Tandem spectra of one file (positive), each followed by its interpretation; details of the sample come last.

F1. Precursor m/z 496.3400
437.2643: 28 / 185.0761: 81 / 184.0733: 999 C5H15NO4P+ / 125.0006: 108 C2H6O4P+ / 86.0958: 136 C5H12N+
Interpretation: The ion is C24H51NO7P+. Observed at 6.1 min.

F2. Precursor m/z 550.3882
550.3892: 210 C28H57NO7P+ (precursor) / 537.2946: 114 / 495.0219: 155 / 351.2587: 129 / 343.2120: 114 / 283.9501: 119 / 268.9304: 121 / 186.0744: 129 / 184.0750: 999 C12H10NO+ / 104.1064: 339 C5H14NO+
Interpretation: LPC 20:1, C28H56NO7P, [M+H]+; lysophosphatidylcholine by its class-specific fragments. Observed at 6.7 min.

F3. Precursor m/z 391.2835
356.2661: 178 / 355.2633: 999 C24H35O2+ (loss of 2 H2O) / 247.1686: 122 C16H23O2+ / 245.1526: 161 C16H21O2+ / 213.1637: 343 C16H21+ / 199.1480: 151 C15H19+ / 159.1177: 150 C12H15+ / 145.1008: 121 C11H13+ / 133.1006: 209 C10H13+ / 105.0698: 141 C8H9+
Interpretation: [M+H-H2O]+ of cholic acid (C24H40O5); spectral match. CC(CCC(=O)O)C1CCC2C3C(O)CC4CC(O)CCC4(C)C3CC(O)C12C Ambiguous: 1beta,3alpha,7alpha-Trihydroxy-5beta-cholan-24-oic Acid (CC(CCC(=O)O)C1CCC2C3C(O)CC4CC(O)CC(O)C4(C)C3CCC12C) fits too. Observed at 4.8 min.

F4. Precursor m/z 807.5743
434.2968: 43 / 433.2927: 153 / 417.2888: 43 / 416.2856: 268 / 415.2822: 999 / 358.2830: 22 / 357.2789: 87 C24H37O2+
Interpretation: The ion is C48H80NaO8+. Likely class: Steroids and steroid derivatives. Observed at 6.0 min.

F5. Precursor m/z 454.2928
427.7267: 125 / 350.1833: 88 / 313.2728: 999 C19H37O3+ / 296.3361: 92 / 206.0267: 92 / 171.9986: 100 / 158.8963: 84 / 155.0112: 127 C3H8O5P+ / 83.0280: 96 / 81.0762: 107
Interpretation: Lipid: LPE 16:0 (C21H44NO7P, [M+H]+). Observed at 6.2 min.

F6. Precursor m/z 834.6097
449.2879: 58 C26H41O6+ / 432.2815: 97 / 431.2771: 999 C26H39O5+ / 426.3218: 37 / 374.2769: 48 / 373.2745: 199 C24H37O3+ / 356.2668: 55 / 355.2641: 236 C24H35O2+
Interpretation: Ion formula probably C48H84NO10+. Observed at 4.9 min.

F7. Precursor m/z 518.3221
518.3197: 75 C24H50NNaO7P+ (precursor) / 460.2473: 164 / 459.2496: 999 C21H41NaO7P+ (loss of C3H9N) / 415.2250: 98 / 314.2756: 73 / 313.2724: 228 C19H37O3+ / 184.0772: 117 / 146.9822: 312 C2H5NaO4P+ / 104.1070: 722 C5H14NO+ / 86.0972: 91 C5H12N+
Interpretation: C24H50NO7P, [M+Na]+: LPC 16:0 or an isomer (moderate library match). Observed at 6.2 min.

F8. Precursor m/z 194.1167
194.1150: 122 / 170.9558: 86 / 139.0719: 89 / 136.9348: 87 / 135.0445: 999 C8H7O2+ (loss of C3H9N) / 121.0292: 99 C7H5O2+ (loss of C4H11N) / 114.9201: 87 / 107.0488: 659 C7H7O+ (loss of C4H9NO) / 92.8979: 81 / 89.9062: 89
Interpretation: The ion is C11H16NO2+. Observed at 4.5 min.

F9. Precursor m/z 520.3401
520.3387: 142 C26H51NO7P+ (precursor) / 502.3237: 58 / 449.2621: 92 / 431.2498: 62 / 337.2768: 40 / 258.1143: 40 / 184.0733: 999 C5H15NO4P+ / 125.0005: 80 C2H6O4P+ / 104.1064: 485 C5H14NO+ / 86.0962: 161 C5H12N+
Interpretation: Level 3: LPC 18:2 | C26H50NO7P | [M+H]+. Observed at 6.0 min.

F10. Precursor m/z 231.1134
183.0923: 108 / 168.0809: 289 C12H10N+ (loss of CH5NO2) / 158.0967: 999 C11H12N+ (loss of C2H3NO2) / 156.0806: 102 C11H10N+ (loss of C2H5NO2) / 154.0642: 130 C11H8N+ (loss of C2H7NO2) / 146.0615: 161 / 144.0798: 85 / 143.0747: 258 / 130.0653: 146 C9H8N+ / 86.0964: 99
Interpretation: Level 3: C13H14N2O2 | [M+H]+ | Tetrahydroharman-3-carboxylic acid or isomer | CC1NC(C(=O)O)Cc2c1[nH]c1ccccc21. Observed at 2.4 min.

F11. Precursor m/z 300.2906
284.2971: 91 / 282.2802: 999 C18H36NO+ (loss of H2O) / 264.2681: 165 C18H34N+ (loss of 2 H2O) / 252.2666: 220 C17H34N+ (loss of CH4O2) / 242.9159: 93 / 135.1186: 105 / 120.0858: 91 / 95.0842: 325 / 83.0843: 131 C6H11+ / 81.0690: 131 C6H9+
Interpretation: The ion is C18H38NO2+. Observed at 5.3 min.

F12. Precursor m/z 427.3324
411.3099: 385 / 410.3049: 999 C27H40NO2+ (loss of NH3) / 379.3108: 177 C26H39N2+ (loss of CH4O2) / 364.2984: 208 C26H38N+ (loss of CH5NO2) / 354.3144: 686 C25H40N+ (loss of C2H3NO2) / 351.2822: 125 / 350.2812: 470 / 168.0821: 282 / 156.0835: 134 / 144.0804: 618 C10H10N+
Interpretation: The ion is C27H43N2O2+. Observed at 6.4 min.

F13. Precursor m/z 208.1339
183.1480: 47 / 166.0852: 25 / 138.1281: 77 C9H16N+ (loss of C3H2O2) / 121.0817: 78 / 120.0808: 999 C8H10N+ (loss of C4H8O2) / 114.0906: 43 C6H12NO+ (loss of C6H6O) / 107.0486: 69 C7H7O+ / 103.0540: 158 C8H7+ / 98.0593: 84 C5H8NO+ / 91.0543: 26
Interpretation: The ion is C12H18NO2+. Observed at 2.7 min.

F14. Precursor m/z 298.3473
298.3467: 999 C20H44N+ (precursor) / 266.9516: 82 / 260.8752: 66 / 254.2865: 90 / 191.8719: 86 / 190.9629: 67 / 186.2220: 978 C12H28N+ / 145.1038: 64 / 133.9720: 62 / 85.0978: 69
Interpretation: The ion is C20H44N+. Observed at 5.8 min.

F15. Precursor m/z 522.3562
522.3583: 102 C26H53NO7P+ (precursor) / 505.3434: 22 / 504.3447: 49 C26H51NO6P+ (loss of H2O) / 339.2908: 27 / 185.0788: 48 / 184.0737: 999 C5H15NO4P+ / 124.9993: 87 C2H6O4P+ / 105.1094: 41 / 104.1066: 273 C5H14NO+ / 86.0960: 119 C5H12N+
Interpretation: lysophosphatidylcholine; LPC 18:1; C26H52NO7P; [M+H]+. Observed at 6.3 min.

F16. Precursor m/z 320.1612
263.1395: 245 C14H19N2O3+ (loss of C2H3NO) / 188.0705: 245 C11H10NO2+ / 177.1030: 446 C10H13N2O+ / 159.0918: 198 C10H11N2+ / 155.0826: 138 / 128.0909: 92 / 127.0869: 767 C6H11N2O+ / 120.0810: 999 C8H10N+ / 116.0709: 385 C5H10NO2+ / 86.0966: 91 C5H12N+
Interpretation: C16H22N3O4+; most likely C16H21N3O4 as [M+H]+. No structure assigned. Observed at 2.4 min.
Possible structures for C16H21N3O4 [M+H]+ (probability): Gly-Phe-Pro, NCC(=O)NC(Cc1ccccc1)C(=O)N1CCCC1C(=O)O, p=0.11 | Gly-Pro-Phe, NCC(=O)N1CCCC1C(=O)NC(Cc1ccccc1)C(=O)O, p=0.05 | not listed, p=0.84

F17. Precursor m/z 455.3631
439.3411: 370 / 438.3388: 999 C29H44NO2+ (loss of NH3) / 392.3315: 192 C28H42N+ (loss of CH5NO2) / 383.3483: 205 / 382.3493: 640 C27H44N+ (loss of C2H3NO2) / 378.3173: 360 C27H40N+ (loss of C2H7NO2) / 326.3093: 113 / 168.0815: 451 C12H10N+ / 144.0806: 252 C10H10N+ / 130.0642: 130 C9H8N+
Interpretation: C29H47N2O2+; most likely C29H46N2O2 as [M+H]+. No structure assigned. Observed at 6.6 min.
Possible structures for C29H46N2O2 [M+H]+ (probability): CCCCCCCCCCCCCCCCCC1NC(C(=O)O)Cc2c1[nH]c1ccccc21 (in silico), p=0.20 | not listed, p=0.80

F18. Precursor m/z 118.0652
118.0654: 742 C8H8N+ (precursor) / 115.0531: 168 / 102.9265: 64 / 102.0475: 70 / 96.9950: 162 / 92.0616: 152 C7H8+• / 91.0538: 999 C7H7+ (loss of HCN) / 90.0474: 148 C7H6+• / 89.0393: 197 C7H5+ (loss of CH3N) / 83.9299: 87
Interpretation: The ion is C8H8N+. Observed at 2.1 min.

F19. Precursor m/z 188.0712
147.0597: 158 / 146.0599: 456 C9H8NO+ (loss of C2H2O) / 144.0834: 209 / 143.0706: 300 / 128.9403: 148 / 128.0494: 125 C9H6N+ (loss of C2H4O2) / 118.0656: 999 C8H8N+ (loss of C3H2O2) / 117.0587: 115 / 115.0541: 572 C9H7+ (loss of C2H3NO2) / 91.0530: 345 C7H7+ (loss of C4H3NO2)
Interpretation: The ion is C11H10NO2+. Observed at 2.6 min.

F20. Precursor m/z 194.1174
194.1178: 56 C11H16NO2+ (precursor) / 140.9534: 38 / 136.9344: 77 / 136.0490: 93 / 135.0447: 999 C8H7O2+ (loss of C3H9N) / 108.0552: 59 / 107.0493: 473 C7H7O+ (loss of C4H9NO) / 98.0596: 115 C5H8NO+ (loss of C6H8O) / 84.9598: 30 / 78.9953: 30
Interpretation: The ion is C11H16NO2+. Observed at 2.2 min.
Possible structures (probability): (4-carboxyphenyl)methyl-trimethylazanium, C[N+](C)(C)Cc1ccc(C(=O)O)cc1 as [M]+, p=0.14 | 2-phenyl-2-(trimethylazaniumyl)acetate, C[N+](C)(C)C(C(=O)[O-])c1ccccc1 as [M+H]+, p=0.03 | C[N+](C)(C)CC(=O)c1ccc(O)cc1 as [M]+ (in silico), p=0.03 | not listed, p=0.80

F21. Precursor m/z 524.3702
524.3740: 77 C26H55NO7P+ (precursor) / 506.3588: 45 C26H53NO6P+ (loss of H2O) / 341.3100: 43 / 339.2864: 42 / 185.0763: 90 / 184.0735: 999 C5H15NO4P+ / 155.0108: 38 / 124.9994: 181 C2H6O4P+ / 104.1072: 290 C5H14NO+ / 86.0958: 171 C5H12N+
Interpretation: LPC 18:0, C26H54NO7P, [M+H]+; lysophosphatidylcholine by its class-specific fragments. Observed at 6.6 min.

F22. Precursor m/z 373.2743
356.2733: 291 / 355.2628: 999 C24H35O2+ (loss of H2O) / 273.1859: 253 C18H25O2+ / 246.1564: 220 / 213.1663: 226 / 147.1178: 420 C11H15+ / 107.0864: 330 C8H11+ / 100.9717: 199 / 95.0854: 234 C7H11+ / 93.0699: 318 C7H9+
Interpretation: The ion is C24H37O3+. Observed at 4.0 min.

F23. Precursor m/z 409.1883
205.0946: 58 / 189.0748: 196 / 188.0704: 999 C11H10NO2+ / 186.1229: 35 / 146.0605: 221 C9H8NO+ / 144.0826: 67 / 143.0689: 38 / 118.0667: 50 / 108.0451: 41 C6H6NO+ / 84.0807: 42 C5H10N+
Interpretation: The ion is C22H25N4O4+. Observed at 2.1 min.
Possible structures for C11H12N2O2 [2M+H]+ (probability): Tryptophan, NC(Cc1c[nH]c2ccccc12)C(=O)O, p=0.30 | not listed, p=0.70

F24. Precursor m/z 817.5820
375.2808: 24 / 374.2773: 155 / 373.2741: 577 C24H37O3+ / 357.2698: 35 / 356.2668: 273 / 355.2635: 999 C24H35O2+ / 337.2529: 43 C24H33O+ / 245.1541: 25
Interpretation: The ion is C48H81O10+. Observed at 4.9 min.
Possible structures for C24H40O5 [2M+H]+ (probability): cholic acid, CC(CCC(=O)O)C1CCC2C3C(O)CC4CC(O)CCC4(C)C3CC(O)C12C, p=0.30 | not listed, p=0.70

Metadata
Source given for the study: multiple bacteria species
Acquired on: maXis
Sample metadata: extract: methanol; time: 72 h anaerobic incubation; medium: fecal culture medium with bile salts; method: polar C18 reverse phase, positive ESI, maXis Q-ToF; strain: Bacteroides sp. D20; material: bacterial culture
Dataset: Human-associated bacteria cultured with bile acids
